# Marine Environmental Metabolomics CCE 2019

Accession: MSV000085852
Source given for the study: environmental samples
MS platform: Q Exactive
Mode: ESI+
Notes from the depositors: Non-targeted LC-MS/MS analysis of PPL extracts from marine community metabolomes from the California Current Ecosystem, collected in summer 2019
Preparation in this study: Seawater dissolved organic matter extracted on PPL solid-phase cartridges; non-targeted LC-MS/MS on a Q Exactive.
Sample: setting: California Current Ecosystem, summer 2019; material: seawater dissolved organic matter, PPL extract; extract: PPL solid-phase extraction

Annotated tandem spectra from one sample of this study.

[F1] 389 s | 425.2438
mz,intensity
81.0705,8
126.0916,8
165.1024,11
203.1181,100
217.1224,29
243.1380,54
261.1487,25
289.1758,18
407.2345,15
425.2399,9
Ion formula C25H33N2O4+; adduct and structure open. (p = 0.99).
Peak formulas, by exact mass: m/z 425.2399 C25H33N2O4+ (precursor); m/z 407.2345 C25H31N2O3+ loss of H2O; m/z 261.1487 C16H21O3+; m/z 243.1380 C16H19O2+; m/z 217.1224 C14H17O2+; m/z 203.1181 C12H15N2O+; m/z 165.1024 C9H13N2O+; m/z 126.0916 C7H12NO+; m/z 81.0705 C6H9+

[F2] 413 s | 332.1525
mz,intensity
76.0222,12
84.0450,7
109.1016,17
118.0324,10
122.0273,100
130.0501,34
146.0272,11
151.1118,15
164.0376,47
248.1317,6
Ion C15H26NO5S+, likely [M+H]+ of C15H25NO5S; structure open. (p = 0.87).
Peak formulas, by exact mass: m/z 248.1317 C11H22NO3S+ loss of C4H4O2; m/z 164.0376 C5H10NO3S+; m/z 151.1118 C10H15O+; m/z 146.0272 C5H8NO2S+; m/z 130.0501 C5H8NO3+; m/z 122.0273 C3H8NO2S+; m/z 118.0324 C4H8NOS+; m/z 109.1016 C8H13+; m/z 84.0450 C4H6NO+; m/z 76.0222 C2H6NS+

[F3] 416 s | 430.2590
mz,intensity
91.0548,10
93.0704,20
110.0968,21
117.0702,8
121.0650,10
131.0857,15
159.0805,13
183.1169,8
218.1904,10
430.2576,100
Ion formula C25H36NO5+; adduct and structure open. (p = 0.97).
Peak formulas, by exact mass: m/z 430.2576 C25H36NO5+ (precursor); m/z 218.1904 C15H24N+; m/z 183.1169 C14H15+; m/z 159.0805 C11H11O+; m/z 131.0857 C10H11+; m/z 121.0650 C8H9O+; m/z 117.0702 C9H9+; m/z 110.0968 C7H12N+; m/z 93.0704 C7H9+; m/z 91.0548 C7H7+

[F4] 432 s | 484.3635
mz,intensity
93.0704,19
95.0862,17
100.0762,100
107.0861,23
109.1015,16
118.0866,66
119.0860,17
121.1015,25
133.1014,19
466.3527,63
Ion C27H50NO6+, likely [M+H]+ of C27H49NO6; structure open. (p = 0.83).
Peak formulas, by exact mass: m/z 466.3527 C27H48NO5+ loss of H2O; m/z 119.0860 C9H11+; m/z 118.0866 C5H12NO2+; m/z 109.1015 C8H13+; m/z 107.0861 C8H11+; m/z 100.0762 C5H10NO+; m/z 95.0862 C7H11+; m/z 93.0704 C7H9+

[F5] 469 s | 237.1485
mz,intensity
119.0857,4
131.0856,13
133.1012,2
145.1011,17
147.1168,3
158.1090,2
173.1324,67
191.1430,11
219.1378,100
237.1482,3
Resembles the [M+H]+ spectrum of Pterosin G (Cc1cc2c(c(C)c1CCO)C(=O)C(CO)C2, m/z 235.1329); the precursor differs by +H2. Ion C14H21O3+, neutral C14H20O3. Likely change: two more hydrogens (a reduced form). The link is tentative.
Peak formulas, by exact mass: m/z 237.1482 C14H21O3+ (precursor); m/z 219.1378 C14H19O2+ loss of H2O; m/z 191.1430 C13H19O+ loss of CH2O2; m/z 173.1324 C13H17+ loss of CH2O2 + H2O; m/z 147.1168 C11H15+ loss of C3H6O3; m/z 131.0856 C10H11+; m/z 119.0857 C9H11+

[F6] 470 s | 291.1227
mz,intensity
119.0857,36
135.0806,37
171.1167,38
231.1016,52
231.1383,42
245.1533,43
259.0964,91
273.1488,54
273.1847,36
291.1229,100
Ion formula C16H19O5+; adduct and structure open. (p = 1.00).
Peak formulas, by exact mass: m/z 291.1229 C16H19O5+ (precursor); m/z 259.0964 C15H15O4+ loss of CH4O; m/z 231.1016 C14H15O3+ loss of C2H4O2; m/z 171.1167 C13H15+; m/z 135.0806 C9H11O+; m/z 119.0857 C9H11+

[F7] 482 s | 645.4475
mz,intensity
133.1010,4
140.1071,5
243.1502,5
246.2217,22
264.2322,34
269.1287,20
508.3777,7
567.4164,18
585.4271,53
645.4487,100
Ion formula C37H61N2O7+; adduct and structure open. (p = 0.96).
Peak formulas, by exact mass: m/z 645.4487 C37H61N2O7+ (precursor); m/z 585.4271 C35H57N2O5+ loss of C2H4O2; m/z 567.4164 C35H55N2O4+ loss of C2H6O3; m/z 508.3777 C30H52O6+•; m/z 269.1287 C16H17N2O2+; m/z 264.2322 C17H30NO+; m/z 246.2217 C17H28N+; m/z 243.1502 C15H19N2O+; m/z 140.1071 C8H14NO+

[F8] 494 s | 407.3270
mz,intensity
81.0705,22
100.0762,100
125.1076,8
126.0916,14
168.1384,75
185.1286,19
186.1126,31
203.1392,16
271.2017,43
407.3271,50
Ion C24H43N2O3+, likely [M+H]+ of C24H42N2O3; structure open. (p = 0.79).
Peak formulas, by exact mass: m/z 407.3271 C24H43N2O3+ (precursor); m/z 271.2017 C14H27N2O3+; m/z 203.1392 C9H19N2O3+; m/z 186.1126 C9H16NO3+; m/z 185.1286 C9H17N2O2+; m/z 168.1384 C10H18NO+; m/z 126.0916 C7H12NO+; m/z 125.1076 C7H13N2+; m/z 100.0762 C5H10NO+; m/z 81.0705 C6H9+

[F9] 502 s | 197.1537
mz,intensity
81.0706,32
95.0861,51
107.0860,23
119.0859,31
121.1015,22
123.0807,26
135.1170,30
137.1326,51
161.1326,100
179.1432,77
Level 3: related to the [M+H-H2O]+ ion of 10-Hydroxydecanoic acid, O=C(O)CCCCCCCCCO, with +C2H2 (+26.0157 Da). Ion formula C12H21O2+. Probably C2H2 more (two carbons and a double bond); the site is not known. Treat the relationship as a lead only.
Peak formulas, by exact mass: m/z 179.1432 C12H19O+ loss of H2O; m/z 161.1326 C12H17+ loss of 2 H2O; m/z 137.1326 C10H17+ loss of C2H4O2; m/z 135.1170 C10H15+ loss of C2H6O2; m/z 123.0807 C8H11O+ loss of C4H10O; m/z 119.0859 C9H11+ loss of C3H10O2; m/z 107.0860 C8H11+ loss of C4H10O2; m/z 95.0861 C7H11+; m/z 81.0706 C6H9+

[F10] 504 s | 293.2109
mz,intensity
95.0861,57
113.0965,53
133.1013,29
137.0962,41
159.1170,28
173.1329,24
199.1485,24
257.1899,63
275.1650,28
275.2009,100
Ion formula C18H29O3+; adduct and structure open. (p = 0.99).
Peak formulas, by exact mass: m/z 275.2009 C18H27O2+ loss of H2O; m/z 257.1899 C18H25O+ loss of 2 H2O; m/z 199.1485 C15H19+ loss of C3H10O3; m/z 173.1329 C13H17+; m/z 159.1170 C12H15+; m/z 137.0962 C9H13O+; m/z 113.0965 C7H13O+; m/z 95.0861 C7H11+

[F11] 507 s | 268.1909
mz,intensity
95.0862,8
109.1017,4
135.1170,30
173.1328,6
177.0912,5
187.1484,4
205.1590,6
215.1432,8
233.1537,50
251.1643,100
Ion C15H26NO3+, likely [M+NH4]+ of C15H22O3; structure open. (p = 0.99).
Peak formulas, by exact mass: m/z 251.1643 C15H23O3+ loss of NH3; m/z 233.1537 C15H21O2+ loss of H2O + NH3; m/z 215.1432 C15H19O+ loss of 2 H2O + NH3; m/z 205.1590 C14H21O+ loss of CH5NO2; m/z 187.1484 C14H19+ loss of CH7NO3; m/z 173.1328 C13H17+ loss of C2H9NO3; m/z 135.1170 C10H15+; m/z 109.1017 C8H13+; m/z 95.0862 C7H11+

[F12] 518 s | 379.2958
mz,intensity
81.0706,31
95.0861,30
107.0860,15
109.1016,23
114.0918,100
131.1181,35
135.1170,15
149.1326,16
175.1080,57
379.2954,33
Ion C22H39N2O3+, likely [M+H]+ of C22H38N2O3; structure open. (p = 0.91).
Peak formulas, by exact mass: m/z 379.2954 C22H39N2O3+ (precursor); m/z 175.1080 C7H15N2O3+; m/z 149.1326 C11H17+; m/z 135.1170 C10H15+; m/z 131.1181 C6H15N2O+; m/z 114.0918 C6H12NO+; m/z 109.1016 C8H13+; m/z 107.0860 C8H11+; m/z 95.0861 C7H11+; m/z 81.0706 C6H9+

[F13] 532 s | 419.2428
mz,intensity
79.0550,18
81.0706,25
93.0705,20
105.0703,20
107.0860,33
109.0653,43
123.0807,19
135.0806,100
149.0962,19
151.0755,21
Ion formula C24H35O6+; adduct and structure open. (p = 1.00).
Peak formulas, by exact mass: m/z 151.0755 C9H11O2+; m/z 149.0962 C10H13O+; m/z 135.0806 C9H11O+; m/z 123.0807 C8H11O+; m/z 109.0653 C7H9O+; m/z 107.0860 C8H11+; m/z 105.0703 C8H9+; m/z 93.0705 C7H9+; m/z 81.0706 C6H9+; m/z 79.0550 C6H7+

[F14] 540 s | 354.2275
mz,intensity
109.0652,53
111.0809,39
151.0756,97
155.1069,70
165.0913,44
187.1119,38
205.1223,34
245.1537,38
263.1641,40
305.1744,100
Ion C19H32NO5+, likely [M+NH4]+ of C19H28O5; structure open. (p = 0.97).
Peak formulas, by exact mass: m/z 305.1744 C18H25O4+ loss of CH7NO; m/z 263.1641 C16H23O3+ loss of C3H9NO2; m/z 245.1537 C16H21O2+; m/z 205.1223 C13H17O2+; m/z 187.1119 C13H15O+; m/z 165.0913 C10H13O2+; m/z 155.1069 C9H15O2+; m/z 151.0756 C9H11O2+; m/z 111.0809 C7H11O+; m/z 109.0652 C7H9O+

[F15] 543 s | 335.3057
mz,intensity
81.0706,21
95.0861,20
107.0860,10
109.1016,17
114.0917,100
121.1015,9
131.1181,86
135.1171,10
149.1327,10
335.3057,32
Ion C21H39N2O+, likely [M+H]+ of C21H38N2O; structure open. Likely class: Prenol lipids. (p = 0.97).
Peak formulas, by exact mass: m/z 335.3057 C21H39N2O+ (precursor); m/z 149.1327 C11H17+; m/z 135.1171 C10H15+; m/z 131.1181 C6H15N2O+; m/z 114.0917 C6H12NO+; m/z 109.1016 C8H13+; m/z 107.0860 C8H11+; m/z 95.0861 C7H11+; m/z 81.0706 C6H9+

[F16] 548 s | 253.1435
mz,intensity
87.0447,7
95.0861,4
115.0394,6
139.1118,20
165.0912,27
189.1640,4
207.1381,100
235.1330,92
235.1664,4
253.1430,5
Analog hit: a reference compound | CC(C(=O)O)=C1CCC2(C)CCC(O)C(C)C2C1=O | [M+H]+ | delta -14.0157 | -CH2. Ion C14H21O4+, neutral C14H20O4. The link is tentative.
Peak formulas, by exact mass: m/z 253.1430 C14H21O4+ (precursor); m/z 235.1330 C14H19O3+ loss of H2O; m/z 207.1381 C13H19O2+ loss of CH2O2; m/z 95.0861 C7H11+

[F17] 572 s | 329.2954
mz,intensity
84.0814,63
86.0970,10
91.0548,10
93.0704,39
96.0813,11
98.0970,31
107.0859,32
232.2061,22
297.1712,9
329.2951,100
Ion formula C22H37N2+; adduct and structure open. (p = 0.93).
Peak formulas, by exact mass: m/z 329.2951 C22H37N2+ (precursor); m/z 232.2061 C16H26N+ loss of C6H11N; m/z 107.0859 C8H11+; m/z 98.0970 C6H12N+; m/z 96.0813 C6H10N+; m/z 93.0704 C7H9+; m/z 91.0548 C7H7+; m/z 86.0970 C5H12N+; m/z 84.0814 C5H10N+

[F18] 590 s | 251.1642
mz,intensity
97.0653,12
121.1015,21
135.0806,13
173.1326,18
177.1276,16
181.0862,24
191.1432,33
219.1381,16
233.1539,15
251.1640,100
Level 3: related to the [M+H-H2O]+ ion of Walleminone, C=C1CC(O)C(O)C(C)C(=O)CC2C1CC2(C)C, with +O (+15.9949 Da). That gives C15H23O3+. The scaffold is a hypothesis.
Peak formulas, by exact mass: m/z 251.1640 C15H23O3+ (precursor); m/z 233.1539 C15H21O2+ loss of H2O; m/z 191.1432 C13H19O+ loss of C2H4O2; m/z 181.0862 C10H13O3+ loss of C5H10; m/z 177.1276 C12H17O+ loss of C3H6O2; m/z 173.1326 C13H17+ loss of C2H6O3; m/z 135.0806 C9H11O+; m/z 97.0653 C6H9O+

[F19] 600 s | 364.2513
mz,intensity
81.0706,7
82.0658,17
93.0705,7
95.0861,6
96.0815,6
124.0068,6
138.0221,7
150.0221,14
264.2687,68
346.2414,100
Ion C18H38NO4S+, likely [M+H]+ of C18H37NO4S; structure open. (p = 0.89).
Possible structures for C18H37NO4S [M+H]+ (probability): 0.20 CCCCCCCCCCCCCC=CC(O)C(N)CS(=O)(=O)O (in silico); 0.80 none of these
Peak formulas, by exact mass: m/z 346.2414 C18H36NO3S+ loss of H2O; m/z 264.2687 C18H34N+ loss of H4O4S; m/z 150.0221 C4H8NO3S+; m/z 138.0221 C3H8NO3S+; m/z 124.0068 C2H6NO3S+; m/z 96.0815 C6H10N+; m/z 95.0861 C7H11+; m/z 93.0705 C7H9+; m/z 82.0658 C5H8N+; m/z 81.0706 C6H9+

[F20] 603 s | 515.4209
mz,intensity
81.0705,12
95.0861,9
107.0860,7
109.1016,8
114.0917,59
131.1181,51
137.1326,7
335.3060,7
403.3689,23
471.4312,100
Ion C32H55N2O3+, likely [M+H]+ of C32H54N2O3; structure open. (p = 0.94).
Peak formulas, by exact mass: m/z 471.4312 C31H55N2O+ loss of CO2; m/z 403.3689 C26H47N2O+; m/z 335.3060 C21H39N2O+; m/z 137.1326 C10H17+; m/z 131.1181 C6H15N2O+; m/z 114.0917 C6H12NO+; m/z 109.1016 C8H13+; m/z 107.0860 C8H11+; m/z 95.0861 C7H11+; m/z 81.0705 C6H9+

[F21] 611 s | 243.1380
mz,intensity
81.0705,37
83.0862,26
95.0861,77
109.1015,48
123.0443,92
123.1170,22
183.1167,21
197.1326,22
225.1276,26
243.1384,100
Ion formula C16H19O2+; adduct and structure open. (p = 0.99).
Peak formulas, by exact mass: m/z 243.1384 C16H19O2+ (precursor); m/z 225.1276 C16H17O+ loss of H2O; m/z 197.1326 C15H17+ loss of CH2O2; m/z 183.1167 C14H15+ loss of C2H4O2; m/z 123.1170 C9H15+; m/z 123.0443 C7H7O2+; m/z 109.1015 C8H13+; m/z 95.0861 C7H11+; m/z 83.0862 C6H11+; m/z 81.0705 C6H9+

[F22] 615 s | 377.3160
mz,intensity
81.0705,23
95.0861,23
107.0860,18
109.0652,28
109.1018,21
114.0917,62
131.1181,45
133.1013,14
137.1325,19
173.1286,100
Ion C23H41N2O2+, likely [M+H]+ of C23H40N2O2; structure open. (p = 0.95).
Peak formulas, by exact mass: m/z 173.1286 C8H17N2O2+; m/z 137.1325 C10H17+; m/z 131.1181 C6H15N2O+; m/z 114.0917 C6H12NO+; m/z 109.1018 C8H13+; m/z 109.0652 C7H9O+; m/z 107.0860 C8H11+; m/z 95.0861 C7H11+; m/z 81.0705 C6H9+

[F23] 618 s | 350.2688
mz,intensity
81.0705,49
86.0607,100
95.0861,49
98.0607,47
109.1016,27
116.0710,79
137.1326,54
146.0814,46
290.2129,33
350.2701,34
Ion formula C21H36NO3+; adduct and structure open. (p = 1.00).
Peak formulas, by exact mass: m/z 350.2701 C21H36NO3+ (precursor); m/z 290.2129 C18H28NO2+ loss of C3H8O; m/z 146.0814 C6H12NO3+; m/z 137.1326 C10H17+; m/z 116.0710 C5H10NO2+; m/z 109.1016 C8H13+; m/z 98.0607 C5H8NO+; m/z 95.0861 C7H11+; m/z 86.0607 C4H8NO+; m/z 81.0705 C6H9+

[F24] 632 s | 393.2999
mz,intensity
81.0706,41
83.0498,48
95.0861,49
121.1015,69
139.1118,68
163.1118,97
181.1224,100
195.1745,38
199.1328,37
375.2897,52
Ion formula C24H41O4+; adduct and structure open. (p = 1.00).
Peak formulas, by exact mass: m/z 375.2897 C24H39O3+ loss of H2O; m/z 199.1328 C11H19O3+; m/z 195.1745 C13H23O+; m/z 181.1224 C11H17O2+; m/z 163.1118 C11H15O+; m/z 139.1118 C9H15O+; m/z 95.0861 C7H11+; m/z 83.0498 C5H7O+; m/z 81.0706 C6H9+

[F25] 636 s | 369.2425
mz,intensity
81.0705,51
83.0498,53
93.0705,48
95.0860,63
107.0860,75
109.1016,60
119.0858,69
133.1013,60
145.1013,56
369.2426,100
Ion formula C24H33O3+; adduct and structure open. (p = 0.99).
Possible structures (probability): 0.10 Atranone D, CC1=CC2C(=C(C)CCC3(C)C(=O)C=C(C(C)C)C3CC1)OC(=O)C2C(C)O as [M+H-H2O]+; 0.08 CC(C=O)=CC=CC(C)=C1C(=O)CC2C1(C)CCC1C(C)C(=O)CCC12C as [M+H]+ (in silico); 0.82 none of these
Peak formulas, by exact mass: m/z 369.2426 C24H33O3+ (precursor); m/z 119.0858 C9H11+; m/z 109.1016 C8H13+; m/z 107.0860 C8H11+; m/z 95.0860 C7H11+; m/z 93.0705 C7H9+; m/z 83.0498 C5H7O+; m/z 81.0705 C6H9+

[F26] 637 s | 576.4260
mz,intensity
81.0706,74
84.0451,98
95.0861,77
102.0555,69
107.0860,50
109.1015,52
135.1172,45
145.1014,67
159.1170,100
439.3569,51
Ion formula C34H58NO6+; adduct and structure open. (p = 0.99).
Peak formulas, by exact mass: m/z 439.3569 C30H47O2+; m/z 159.1170 C12H15+; m/z 135.1172 C10H15+; m/z 109.1015 C8H13+; m/z 107.0860 C8H11+; m/z 102.0555 C4H8NO2+; m/z 95.0861 C7H11+; m/z 84.0451 C4H6NO+; m/z 81.0706 C6H9+

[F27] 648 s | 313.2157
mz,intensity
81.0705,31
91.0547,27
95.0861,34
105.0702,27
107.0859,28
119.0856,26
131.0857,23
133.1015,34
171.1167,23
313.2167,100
Ion formula C21H29O2+; adduct and structure open. (p = 1.00).
Possible structures (probability): 0.15 dydrogesterone, CC(=O)C1CCC2C3C=CC4=CC(=O)CCC4(C)C3CCC12C as [M+H]+; 0.03 COC1CCC(C)(C)C(C=CC(C)=CC=CC(C)=CC(=O)O)=C1C as [M+H-H2O]+; 0.82 none of these
Peak formulas, by exact mass: m/z 313.2167 C21H29O2+ (precursor); m/z 171.1167 C13H15+; m/z 131.0857 C10H11+; m/z 119.0856 C9H11+; m/z 107.0859 C8H11+; m/z 105.0702 C8H9+; m/z 95.0861 C7H11+; m/z 91.0547 C7H7+; m/z 81.0705 C6H9+

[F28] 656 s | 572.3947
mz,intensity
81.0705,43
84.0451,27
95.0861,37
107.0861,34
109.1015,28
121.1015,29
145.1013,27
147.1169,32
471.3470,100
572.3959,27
Ion formula C34H54NO6+; adduct and structure open. (p = 0.97).
Peak formulas, by exact mass: m/z 572.3959 C34H54NO6+ (precursor); m/z 471.3470 C30H47O4+; m/z 147.1169 C11H15+; m/z 109.1015 C8H13+; m/z 107.0861 C8H11+; m/z 95.0861 C7H11+; m/z 84.0451 C4H6NO+; m/z 81.0705 C6H9+

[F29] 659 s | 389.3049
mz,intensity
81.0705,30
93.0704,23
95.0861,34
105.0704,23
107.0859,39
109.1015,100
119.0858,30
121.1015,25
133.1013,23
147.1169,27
Ion formula C25H41O3+; adduct and structure open. (p = 1.00).
Peak formulas, by exact mass: m/z 147.1169 C11H15+; m/z 119.0858 C9H11+; m/z 109.1015 C8H13+; m/z 107.0859 C8H11+; m/z 105.0704 C8H9+; m/z 95.0861 C7H11+; m/z 93.0704 C7H9+; m/z 81.0705 C6H9+

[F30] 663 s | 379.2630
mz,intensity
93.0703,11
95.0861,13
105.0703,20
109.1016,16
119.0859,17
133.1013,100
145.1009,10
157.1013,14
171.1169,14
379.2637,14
Tentative composition C26H35O2+. (p = 0.82).
Peak formulas, by exact mass: m/z 379.2637 C26H35O2+ (precursor); m/z 171.1169 C13H15+; m/z 119.0859 C9H11+; m/z 109.1016 C8H13+; m/z 105.0703 C8H9+; m/z 95.0861 C7H11+; m/z 93.0703 C7H9+

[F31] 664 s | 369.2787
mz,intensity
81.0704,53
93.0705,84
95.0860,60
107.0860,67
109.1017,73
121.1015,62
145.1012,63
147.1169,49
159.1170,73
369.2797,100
Ion formula C25H37O2+; adduct and structure open. (p = 0.96).
Peak formulas, by exact mass: m/z 369.2797 C25H37O2+ (precursor); m/z 159.1170 C12H15+; m/z 147.1169 C11H15+; m/z 109.1017 C8H13+; m/z 107.0860 C8H11+; m/z 95.0860 C7H11+; m/z 93.0705 C7H9+; m/z 81.0704 C6H9+

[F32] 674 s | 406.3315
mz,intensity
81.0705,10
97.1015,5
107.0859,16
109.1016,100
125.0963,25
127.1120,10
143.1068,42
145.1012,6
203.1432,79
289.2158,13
Ion C25H44NO3+, likely [M+NH4]+ of C25H40O3; structure open. (p = 0.86).
Peak formulas, by exact mass: m/z 289.2158 C19H29O2+; m/z 203.1432 C14H19O+; m/z 143.1068 C8H15O2+; m/z 127.1120 C8H15O+; m/z 125.0963 C8H13O+; m/z 109.1016 C8H13+; m/z 107.0859 C8H11+; m/z 97.1015 C7H13+; m/z 81.0705 C6H9+

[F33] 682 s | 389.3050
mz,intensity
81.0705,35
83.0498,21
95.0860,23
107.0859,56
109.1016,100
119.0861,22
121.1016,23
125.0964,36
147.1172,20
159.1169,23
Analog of FA 20:5 ethyl ester; mass difference +58.0419, +C3H6O. So [M+H]+ of C25H40O3. Treat the relationship as a lead only.
Peak formulas, by exact mass: m/z 159.1169 C12H15+; m/z 147.1172 C11H15+; m/z 125.0964 C8H13O+; m/z 119.0861 C9H11+; m/z 109.1016 C8H13+; m/z 107.0859 C8H11+; m/z 95.0860 C7H11+; m/z 81.0705 C6H9+

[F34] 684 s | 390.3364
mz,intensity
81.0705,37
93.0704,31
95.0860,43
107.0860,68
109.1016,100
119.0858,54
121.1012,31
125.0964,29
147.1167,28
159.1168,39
Tentative composition C25H44NO2+. (p = 0.81).
Peak formulas, by exact mass: m/z 159.1168 C12H15+; m/z 147.1167 C11H15+; m/z 125.0964 C8H13O+; m/z 119.0858 C9H11+; m/z 109.1016 C8H13+; m/z 107.0860 C8H11+; m/z 95.0860 C7H11+; m/z 93.0704 C7H9+; m/z 81.0705 C6H9+

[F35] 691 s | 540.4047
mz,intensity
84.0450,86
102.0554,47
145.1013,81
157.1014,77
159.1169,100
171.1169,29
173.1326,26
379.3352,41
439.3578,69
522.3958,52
Tentative composition C34H54NO4+. (p = 0.85).
Peak formulas, by exact mass: m/z 522.3958 C34H52NO3+ loss of H2O; m/z 439.3578 C30H47O2+; m/z 173.1326 C13H17+; m/z 171.1169 C13H15+; m/z 159.1169 C12H15+; m/z 102.0554 C4H8NO2+; m/z 84.0450 C4H6NO+

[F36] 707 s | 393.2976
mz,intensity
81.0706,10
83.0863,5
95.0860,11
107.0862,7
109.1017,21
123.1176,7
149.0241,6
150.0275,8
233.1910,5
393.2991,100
Ion C22H42NaO4+, likely [M+Na]+ of C22H42O4; structure open. This ion alone may not settle the call. (p = 0.92).
Peak formulas, by exact mass: m/z 393.2991 C22H42NaO4+ (precursor); m/z 123.1176 C9H15+; m/z 109.1017 C8H13+; m/z 107.0862 C8H11+; m/z 95.0860 C7H11+; m/z 83.0863 C6H11+; m/z 81.0706 C6H9+
